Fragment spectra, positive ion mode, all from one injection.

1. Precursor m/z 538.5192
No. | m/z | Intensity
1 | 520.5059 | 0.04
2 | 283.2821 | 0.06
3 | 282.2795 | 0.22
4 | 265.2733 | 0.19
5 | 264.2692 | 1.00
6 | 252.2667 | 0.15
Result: Cer 18:1;O2/16:0, C34H67NO3, [M+H]+; ceramide by its class-specific fragments. RT 683 s.
Annotated peaks: 264.2692 C18H34N+; 282.2795 C18H36NO+

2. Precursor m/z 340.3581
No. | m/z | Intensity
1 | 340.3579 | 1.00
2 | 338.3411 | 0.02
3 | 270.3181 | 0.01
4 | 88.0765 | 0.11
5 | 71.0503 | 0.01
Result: Ion C22H46NO+, likely [M+H]+ of C22H45NO; structure open. RT 600 s.
Candidates for C22H45NO [M+H]+, with the chance of each: N-octadecylbutanamide, CCCCCCCCCCCCCCCCCCNC(=O)CCC, p=0.35; 4-octadecylmorpholine, CCCCCCCCCCCCCCCCCCN1CCOCC1, p=0.04; Docosanamide, CCCCCCCCCCCCCCCCCCCCCC(N)=O, p=0.04; 2-methyl-N-octadecylpropanamide, CCCCCCCCCCCCCCCCCCNC(=O)C(C)C, p=0.03; none of these, p=0.54
Annotated peaks: 88.0765 C4H10NO+; 340.3579 C22H46NO+ precursor

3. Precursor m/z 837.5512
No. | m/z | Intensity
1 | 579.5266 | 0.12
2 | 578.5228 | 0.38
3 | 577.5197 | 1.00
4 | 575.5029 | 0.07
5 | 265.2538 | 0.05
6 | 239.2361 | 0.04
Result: Ion C43H82O13P+, likely [M+H]+ of C43H81O13P; structure open. Likely class: Glycerophospholipids. RT 481 s.
Annotated peaks: 239.2361 C16H31O+; 265.2538 C18H33O+; 575.5029 C37H67O4+; 577.5197 C37H69O4+

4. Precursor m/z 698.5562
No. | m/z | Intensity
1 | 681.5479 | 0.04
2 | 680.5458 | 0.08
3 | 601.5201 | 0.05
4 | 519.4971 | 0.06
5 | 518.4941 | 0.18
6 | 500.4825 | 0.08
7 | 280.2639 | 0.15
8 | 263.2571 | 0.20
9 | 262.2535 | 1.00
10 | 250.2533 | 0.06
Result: Ion C40H76NO8+, likely [M+H]+ of C40H75NO8; structure open. Likely class: Sphingolipids. RT 611 s.
Annotated peaks: 250.2533 C17H32N+; 262.2535 C18H32N+; 280.2639 C18H34NO+; 500.4825 C34H62NO+; 518.4941 C34H64NO2+; 601.5201 C39H69O4+; 680.5458 C40H74NO7+

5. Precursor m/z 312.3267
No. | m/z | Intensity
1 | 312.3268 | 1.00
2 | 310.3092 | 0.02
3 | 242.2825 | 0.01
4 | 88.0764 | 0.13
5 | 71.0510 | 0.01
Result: Ion C20H42NO+, likely [M+H]+ of C20H41NO; structure open. RT 564 s.
Candidates for C20H41NO [M+H]+, with the chance of each: N-hexadecylbutanamide, CCCCCCCCCCCCCCCCNC(=O)CCC, p=0.15; N-hexadecyl-2-methylpropanamide, CCCCCCCCCCCCCCCCNC(=O)C(C)C, p=0.06; 4-hexadecylmorpholine, CCCCCCCCCCCCCCCCN1CCOCC1, p=0.04; none of these, p=0.75
Annotated peaks: 88.0764 C4H10NO+; 312.3268 C20H42NO+ precursor

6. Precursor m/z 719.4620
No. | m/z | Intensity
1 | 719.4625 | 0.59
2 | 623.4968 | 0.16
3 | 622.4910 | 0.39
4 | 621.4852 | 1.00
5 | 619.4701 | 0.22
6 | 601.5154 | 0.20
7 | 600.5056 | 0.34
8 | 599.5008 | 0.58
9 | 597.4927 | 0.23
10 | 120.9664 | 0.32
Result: Unknown. RT 763 s.

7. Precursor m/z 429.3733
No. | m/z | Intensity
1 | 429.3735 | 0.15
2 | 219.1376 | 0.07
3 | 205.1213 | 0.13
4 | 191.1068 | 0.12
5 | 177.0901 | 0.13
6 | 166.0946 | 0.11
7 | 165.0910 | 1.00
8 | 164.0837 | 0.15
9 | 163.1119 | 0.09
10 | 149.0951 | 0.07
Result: Composition C29H49O2+; not identified further. Likely class: Prenol lipids. RT 593 s.
Annotated peaks: 163.1119 C11H15O+; 164.0837 C10H12O2+•; 165.0910 C10H13O2+; 191.1068 C12H15O2+; 219.1376 C14H19O2+; 429.3735 C29H49O2+ precursor

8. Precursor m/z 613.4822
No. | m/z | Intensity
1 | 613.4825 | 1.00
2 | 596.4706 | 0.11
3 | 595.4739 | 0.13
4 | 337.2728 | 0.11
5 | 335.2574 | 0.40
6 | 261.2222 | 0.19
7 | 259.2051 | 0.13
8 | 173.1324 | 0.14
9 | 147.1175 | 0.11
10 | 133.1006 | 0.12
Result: Ion C39H65O5+, likely [M+H]+ of C39H64O5; structure open. Likely class: Glycerolipids. RT 549 s.
Annotated peaks: 133.1006 C10H13+; 147.1175 C11H15+; 173.1324 C13H17+; 259.2051 C18H27O+; 261.2222 C18H29O+; 335.2574 C21H35O3+; 337.2728 C21H37O3+; 595.4739 C39H63O4+; 613.4825 C39H65O5+ precursor

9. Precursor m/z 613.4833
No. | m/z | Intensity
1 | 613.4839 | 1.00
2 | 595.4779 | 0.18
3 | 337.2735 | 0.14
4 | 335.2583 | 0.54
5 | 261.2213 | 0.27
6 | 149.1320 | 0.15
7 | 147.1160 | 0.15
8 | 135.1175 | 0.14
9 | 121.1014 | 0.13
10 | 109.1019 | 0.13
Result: Ion C39H65O5+, likely [M+H]+ of C39H64O5; structure open. RT 577 s.
Annotated peaks: 109.1019 C8H13+; 121.1014 C9H13+; 135.1175 C10H15+; 149.1320 C11H17+; 261.2213 C18H29O+; 335.2583 C21H35O3+; 337.2735 C21H37O3+; 613.4839 C39H65O5+ precursor

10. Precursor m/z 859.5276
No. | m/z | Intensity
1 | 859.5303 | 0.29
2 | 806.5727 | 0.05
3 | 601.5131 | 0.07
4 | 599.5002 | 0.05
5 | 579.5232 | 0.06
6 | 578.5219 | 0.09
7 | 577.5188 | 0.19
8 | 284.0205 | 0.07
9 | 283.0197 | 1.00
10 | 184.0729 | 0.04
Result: Ion C43H81NaO13P+, likely [M+Na]+ of C43H81O13P; structure open. Likely class: Glycerophospholipids. RT 496 s.
Annotated peaks: 283.0197 C6H13NaO9P+; 599.5002 C37H68NaO4+; 859.5303 C43H81NaO13P+ precursor

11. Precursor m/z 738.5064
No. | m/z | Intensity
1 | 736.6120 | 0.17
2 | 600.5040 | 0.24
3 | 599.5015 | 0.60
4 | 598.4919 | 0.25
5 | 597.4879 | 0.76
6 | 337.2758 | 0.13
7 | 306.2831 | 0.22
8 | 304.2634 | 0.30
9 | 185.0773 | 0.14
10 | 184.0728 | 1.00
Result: Composition C41H73NO8P+; not identified further. Likely class: Glycerophospholipids. RT 644 s.
Annotated peaks: 184.0728 C5H15NO4P+; 304.2634 C20H34NO+; 337.2758 C21H37O3+; 597.4879 C39H65O4+; 599.5015 C39H67O4+

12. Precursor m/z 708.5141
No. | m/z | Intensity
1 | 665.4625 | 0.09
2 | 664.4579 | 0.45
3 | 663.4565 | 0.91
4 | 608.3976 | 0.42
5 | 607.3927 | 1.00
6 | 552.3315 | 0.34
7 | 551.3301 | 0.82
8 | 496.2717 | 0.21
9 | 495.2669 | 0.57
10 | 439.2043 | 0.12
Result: No annotation. RT 706 s.

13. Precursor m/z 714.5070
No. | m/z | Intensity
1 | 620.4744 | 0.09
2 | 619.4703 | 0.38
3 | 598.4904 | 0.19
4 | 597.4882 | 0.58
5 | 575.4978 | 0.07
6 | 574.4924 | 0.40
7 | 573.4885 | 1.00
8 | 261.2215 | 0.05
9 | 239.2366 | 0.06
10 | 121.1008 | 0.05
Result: [M+H]+ of PE 34:3, C39H72NO8P (rule-based lipid annotation). RT 714 s.
Annotated peaks: 121.1008 C9H13+; 239.2366 C16H31O+; 261.2215 C18H29O+; 573.4885 C37H65O4+; 619.4703 C34H68O7P+

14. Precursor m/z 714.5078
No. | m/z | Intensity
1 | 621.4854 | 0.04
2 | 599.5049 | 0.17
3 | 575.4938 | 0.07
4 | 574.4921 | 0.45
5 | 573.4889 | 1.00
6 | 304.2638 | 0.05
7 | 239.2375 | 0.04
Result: phosphatidylethanolamine; PE 34:3; C39H72NO8P; [M+H]+. RT 786 s.
Annotated peaks: 239.2375 C16H31O+; 304.2638 C20H34NO+; 573.4889 C37H65O4+; 621.4854 C34H70O7P+

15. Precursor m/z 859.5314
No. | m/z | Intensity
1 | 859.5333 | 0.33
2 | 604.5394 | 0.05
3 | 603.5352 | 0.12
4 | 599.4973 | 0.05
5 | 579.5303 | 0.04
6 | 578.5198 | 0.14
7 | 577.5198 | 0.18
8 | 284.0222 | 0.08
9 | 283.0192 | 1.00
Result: Ion C43H81NaO13P+, likely [M+Na]+ of C43H81O13P; structure open. Likely class: Glycerophospholipids. RT 527 s.
Annotated peaks: 283.0192 C6H13NaO9P+; 859.5333 C43H81NaO13P+ precursor

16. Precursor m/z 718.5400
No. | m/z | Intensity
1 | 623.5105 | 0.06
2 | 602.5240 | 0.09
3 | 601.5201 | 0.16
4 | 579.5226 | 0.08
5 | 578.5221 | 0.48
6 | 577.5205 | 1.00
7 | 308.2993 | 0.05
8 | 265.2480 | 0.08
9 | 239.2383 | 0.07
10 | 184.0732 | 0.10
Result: Composition C39H77NO8P+; not identified further. Likely class: Glycerophospholipids. RT 483 s.
Annotated peaks: 184.0732 C5H15NO4P+; 239.2383 C16H31O+; 577.5205 C37H69O4+

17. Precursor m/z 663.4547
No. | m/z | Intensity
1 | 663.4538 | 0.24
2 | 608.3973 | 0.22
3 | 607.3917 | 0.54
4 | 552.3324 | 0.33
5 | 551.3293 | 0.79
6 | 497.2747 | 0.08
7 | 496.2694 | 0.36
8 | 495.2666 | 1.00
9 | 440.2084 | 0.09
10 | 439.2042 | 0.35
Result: Tris(2,4-di-tert-butylphenyl)phosphate, C42H63O4P, [M+H]+, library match (level 2). SMILES CC(C)(C)c1ccc(OP(=O)(Oc2ccc(C(C)(C)C)cc2C(C)(C)C)Oc2ccc(C(C)(C)C)cc2C(C)(C)C)c(C(C)(C)C)c1 Possibly an in-source product of scan 12. RT 707 s.
Annotated peaks: 439.2042 C26H32O4P+; 495.2666 C30H40O4P+; 551.3293 C34H48O4P+; 607.3917 C38H56O4P+; 663.4538 C42H64O4P+ precursor

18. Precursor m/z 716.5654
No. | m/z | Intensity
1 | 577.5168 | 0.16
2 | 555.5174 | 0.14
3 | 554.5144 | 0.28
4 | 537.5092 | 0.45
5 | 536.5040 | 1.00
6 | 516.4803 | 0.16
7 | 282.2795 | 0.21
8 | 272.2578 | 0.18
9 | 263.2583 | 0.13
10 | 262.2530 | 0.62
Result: Ion C40H78NO9+, likely [M+H]+ of C40H77NO9; structure open. Likely class: Sphingolipids. RT 612 s.
Annotated peaks: 262.2530 C18H32N+; 272.2578 C16H34NO2+; 282.2795 C18H36NO+; 536.5040 C34H66NO3+; 554.5144 C34H68NO4+; 555.5174 C38H67O2+; 577.5168 C37H69O4+

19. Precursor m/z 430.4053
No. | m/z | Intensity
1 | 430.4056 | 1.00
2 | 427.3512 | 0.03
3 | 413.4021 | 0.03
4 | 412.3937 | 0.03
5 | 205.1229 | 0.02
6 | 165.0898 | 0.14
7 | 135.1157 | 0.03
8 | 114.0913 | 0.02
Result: No confident match or formula. RT 691 s.

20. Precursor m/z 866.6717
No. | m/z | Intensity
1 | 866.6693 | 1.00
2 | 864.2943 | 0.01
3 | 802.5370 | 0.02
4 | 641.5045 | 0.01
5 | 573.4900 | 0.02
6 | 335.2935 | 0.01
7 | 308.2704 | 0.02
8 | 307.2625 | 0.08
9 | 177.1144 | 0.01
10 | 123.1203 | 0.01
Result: No confident match or formula. RT 730 s.

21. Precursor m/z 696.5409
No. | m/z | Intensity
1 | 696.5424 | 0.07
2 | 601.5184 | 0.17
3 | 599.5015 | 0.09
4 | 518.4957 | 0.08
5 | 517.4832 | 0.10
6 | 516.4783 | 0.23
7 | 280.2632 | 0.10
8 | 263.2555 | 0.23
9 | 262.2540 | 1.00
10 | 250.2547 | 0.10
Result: Ion C40H74NO8+, likely [M+H]+ of C40H73NO8; structure open. Likely class: Sphingolipids. RT 598 s.
Annotated peaks: 250.2547 C17H32N+; 262.2540 C18H32N+; 280.2632 C18H34NO+; 516.4783 C34H62NO2+; 518.4957 C34H64NO2+; 599.5015 C39H67O4+; 601.5184 C39H69O4+; 696.5424 C40H74NO8+ precursor

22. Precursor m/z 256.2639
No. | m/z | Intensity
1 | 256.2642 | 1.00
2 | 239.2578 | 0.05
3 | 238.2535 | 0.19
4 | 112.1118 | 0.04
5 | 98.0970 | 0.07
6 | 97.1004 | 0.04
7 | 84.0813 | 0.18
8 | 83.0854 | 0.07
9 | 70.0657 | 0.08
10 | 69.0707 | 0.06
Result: Ion C16H34NO+, likely [M+H]+ of C16H33NO; structure open. RT 551 s.
Annotated peaks: 69.0707 C5H9+; 70.0657 C4H8N+; 83.0854 C6H11+; 84.0813 C5H10N+; 97.1004 C7H13+; 98.0970 C6H12N+; 112.1118 C7H14N+; 238.2535 C16H32N+; 256.2642 C16H34NO+ precursor

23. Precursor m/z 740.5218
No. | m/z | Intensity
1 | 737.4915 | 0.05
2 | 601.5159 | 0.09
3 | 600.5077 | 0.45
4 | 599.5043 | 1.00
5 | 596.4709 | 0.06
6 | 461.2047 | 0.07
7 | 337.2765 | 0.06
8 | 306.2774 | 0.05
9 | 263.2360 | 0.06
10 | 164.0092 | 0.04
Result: Fragments are those of a phosphatidylethanolamine. Mass fits PE 36:4, C41H74NO8P, as [M+H]+. RT 713 s.
Annotated peaks: 263.2360 C18H31O+; 596.4709 C38H62NO4+; 599.5043 C39H67O4+

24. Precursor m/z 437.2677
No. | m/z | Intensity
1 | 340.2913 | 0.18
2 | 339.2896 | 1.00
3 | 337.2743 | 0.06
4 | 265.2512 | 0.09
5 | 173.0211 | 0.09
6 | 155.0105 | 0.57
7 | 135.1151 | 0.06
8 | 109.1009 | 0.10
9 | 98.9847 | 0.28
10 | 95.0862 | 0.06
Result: Level 3: C21H41O7P | [M+H]+ | LPA 18:1 or isomer. Compound class: lysophosphatidic acid. RT 455 s.
Annotated peaks: 95.0862 C7H11+; 98.9847 H4O4P+; 109.1009 C8H13+; 155.0105 C3H8O5P+; 173.0211 C3H10O6P+; 339.2896 C21H39O3+

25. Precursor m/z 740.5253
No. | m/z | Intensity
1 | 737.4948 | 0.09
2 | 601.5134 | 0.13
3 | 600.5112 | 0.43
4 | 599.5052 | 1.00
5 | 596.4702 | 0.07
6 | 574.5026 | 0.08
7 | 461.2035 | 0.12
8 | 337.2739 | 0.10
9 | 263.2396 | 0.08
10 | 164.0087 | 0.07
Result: PE 36:4, C41H74NO8P, [M+H]+; phosphatidylethanolamine by its class-specific fragments. RT 745 s.
Annotated peaks: 337.2739 C21H37O3+; 596.4702 C38H62NO4+; 599.5052 C39H67O4+

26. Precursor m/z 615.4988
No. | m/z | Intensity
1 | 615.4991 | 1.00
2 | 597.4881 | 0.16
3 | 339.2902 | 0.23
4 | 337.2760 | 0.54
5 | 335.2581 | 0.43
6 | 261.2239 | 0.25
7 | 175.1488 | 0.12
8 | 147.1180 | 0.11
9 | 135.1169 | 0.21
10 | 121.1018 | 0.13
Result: Tentative composition C39H67O5+. RT 597 s.
Annotated peaks: 121.1018 C9H13+; 135.1169 C10H15+; 147.1180 C11H15+; 175.1488 C13H19+; 335.2581 C21H35O3+; 337.2760 C21H37O3+; 339.2902 C21H39O3+; 597.4881 C39H65O4+; 615.4991 C39H67O5+ precursor

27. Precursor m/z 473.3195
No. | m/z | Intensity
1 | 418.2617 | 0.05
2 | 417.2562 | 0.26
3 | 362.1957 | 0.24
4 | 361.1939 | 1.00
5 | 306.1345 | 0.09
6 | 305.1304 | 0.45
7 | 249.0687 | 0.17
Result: Ion C29H46O3P+, likely [M+H]+ of C29H45O3P; structure open. Likely class: Benzene and substituted derivatives. RT 586 s.
Candidates for C29H45O3P [M+H]+, with the chance of each: CC(C)(C)c1ccc(OP(C)(=O)Oc2ccc(C(C)(C)C)cc2C(C)(C)C)c(C(C)(C)C)c1, p=0.25; bis(2,4-ditert-butylphenyl) methyl phosphite, COP(Oc1ccc(C(C)(C)C)cc1C(C)(C)C)Oc1ccc(C(C)(C)C)cc1C(C)(C)C, p=0.14; Cc1cc(C(C)(C)C)c(OP(O)Oc2ccc(C(C)(C)C)cc2C(C)(C)C)c(C(C)(C)C)c1, p=0.11; none of these, p=0.50
Annotated peaks: 249.0687 C13H14O3P+; 305.1304 C17H22O3P+; 361.1939 C21H30O3P+; 417.2562 C25H38O3P+

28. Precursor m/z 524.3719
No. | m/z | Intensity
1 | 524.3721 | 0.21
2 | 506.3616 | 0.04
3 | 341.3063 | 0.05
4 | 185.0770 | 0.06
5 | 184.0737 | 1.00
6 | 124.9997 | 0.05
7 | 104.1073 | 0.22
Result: [M+H]+ of LPC 18:0, C26H54NO7P (rule-based lipid annotation). RT 459 s.
Annotated peaks: 104.1073 C5H14NO+; 124.9997 C2H6O4P+; 184.0737 C5H15NO4P+; 341.3063 C21H41O3+; 506.3616 C26H53NO6P+; 524.3721 C26H55NO7P+ precursor

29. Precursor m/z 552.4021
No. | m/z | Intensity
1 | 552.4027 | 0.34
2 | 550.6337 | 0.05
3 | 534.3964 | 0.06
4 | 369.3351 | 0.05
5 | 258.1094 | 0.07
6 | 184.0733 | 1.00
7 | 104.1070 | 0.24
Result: Level 3: LPC 20:0 | C28H58NO7P | [M+H]+. RT 499 s.
Annotated peaks: 104.1070 C5H14NO+; 184.0733 C5H15NO4P+; 258.1094 C8H21NO6P+; 369.3351 C23H45O3+; 552.4027 C28H59NO7P+ precursor

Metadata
Source given for the study: food metagenome
Mass spectrometer: maXis
Run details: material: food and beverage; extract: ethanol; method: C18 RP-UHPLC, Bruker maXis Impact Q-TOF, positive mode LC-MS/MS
Data set: Global Foodomics dataset 3500
Tags: food
